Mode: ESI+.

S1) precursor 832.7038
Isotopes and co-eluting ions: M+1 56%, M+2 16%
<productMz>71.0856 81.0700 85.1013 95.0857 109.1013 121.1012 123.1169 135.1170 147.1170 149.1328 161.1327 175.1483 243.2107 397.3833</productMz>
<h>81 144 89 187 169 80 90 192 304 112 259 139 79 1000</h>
<label>"" "C6H9+" "C6H13+" "C7H11+" "C8H13+" "" "" "C10H15+" "C11H15+" "C11H17+" "C12H17+" "C13H19+" "C18H27+" "C29H49+"</label>
ID: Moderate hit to Sitoindoside I, CCCCCCCCCCCCCCCC(=O)OCC1OC(OC2CCC3(C)C(=CCC4C3CCC3(C)C(C(C)CCC(CC)C(C)C)CCC43)C2)C(O)C(O)C1O; C51H90O7 as [M+NH4]+. The formula is firmer than the structure. Chain isomers are possible. Observed at 499 s. CE 30.

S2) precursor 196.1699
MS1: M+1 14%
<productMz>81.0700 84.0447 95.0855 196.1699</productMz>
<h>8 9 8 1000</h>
<label>"C6H9+" "C4H6NO+" "C7H11+" "C12H22NO+ precursor"</label>
ID: The ion is C12H22NO+. Estimated probability 1.00. Observed at 500 s. CE 30.

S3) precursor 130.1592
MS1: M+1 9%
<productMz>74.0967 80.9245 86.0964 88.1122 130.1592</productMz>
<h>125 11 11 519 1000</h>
<label>"C4H12N+" "" "" "C5H14N+" "C8H20N+ precursor"</label>
ID: The ion is C8H20N+. Likely class: Organonitrogen compounds. Estimated probability 1.00. Observed at 500 s. CE 30.

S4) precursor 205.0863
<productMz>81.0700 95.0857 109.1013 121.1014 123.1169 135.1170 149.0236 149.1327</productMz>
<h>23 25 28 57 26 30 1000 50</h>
<label>"" "" "" "" "" "" "C8H5O3+" ""</label>
ID: The ion is C12H13O3+. Estimated probability 1.00. Observed at 501 s. CE 30.

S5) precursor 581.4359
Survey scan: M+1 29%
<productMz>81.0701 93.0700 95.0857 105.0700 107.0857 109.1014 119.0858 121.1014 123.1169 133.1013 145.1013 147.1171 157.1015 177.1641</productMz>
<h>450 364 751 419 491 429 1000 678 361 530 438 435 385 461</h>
<label>"C6H9+" "C7H9+" "C7H11+" "C8H9+" "C8H11+" "C8H13+" "C9H11+" "" "C9H15+" "C10H13+" "C11H13+" "C11H15+" "C12H13+" "C13H21+"</label>
ID: Ion C41H57O2+, likely [M+H]+ of C41H56O2; structure open. Estimated probability 0.72. Observed at 501 s. CE 30.

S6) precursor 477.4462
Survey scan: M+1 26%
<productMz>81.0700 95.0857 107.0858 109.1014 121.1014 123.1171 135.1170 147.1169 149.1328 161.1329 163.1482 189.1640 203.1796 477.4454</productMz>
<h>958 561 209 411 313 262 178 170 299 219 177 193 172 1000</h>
<label>"C6H9+" "C7H11+" "C8H11+" "C8H13+" "" "C9H15+" "C10H15+" "C11H15+" "C11H17+" "C12H17+" "C12H19+" "C14H21+" "C15H23+" "C35H57+ precursor"</label>
ID: Precursor ion composition C35H57+; no structure assigned. Observed at 502 s. CE 30.

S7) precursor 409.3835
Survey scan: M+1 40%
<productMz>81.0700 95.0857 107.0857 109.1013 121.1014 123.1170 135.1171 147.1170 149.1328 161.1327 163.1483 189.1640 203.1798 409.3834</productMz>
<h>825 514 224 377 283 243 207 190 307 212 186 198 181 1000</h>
<label>"C6H9+" "C7H11+" "C8H11+" "C8H13+" "" "C9H15+" "C10H15+" "C11H15+" "C11H17+" "C12H17+" "C12H19+" "C14H21+" "C15H23+" "C30H49+ precursor"</label>
ID: The ion is C30H49+. Estimated probability 1.00. Observed at 502 s. CE 30.

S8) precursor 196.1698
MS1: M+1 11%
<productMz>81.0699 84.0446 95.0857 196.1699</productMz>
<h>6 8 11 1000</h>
<label>"C6H9+" "C4H6NO+" "C7H11+" "C12H22NO+ precursor"</label>
ID: The ion is C12H22NO+. Estimated probability 1.00. Observed at 503 s. CE 30.

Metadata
Species: Arabidopsis thaliana
MS platform: Thermo Q Exactive HF hybrid Orbitrap
Method: lipidomics, CSH C18, positive mode
Material: plant tissue
Data set: Arabidopsis Nit1 knockout metabolomics
Repository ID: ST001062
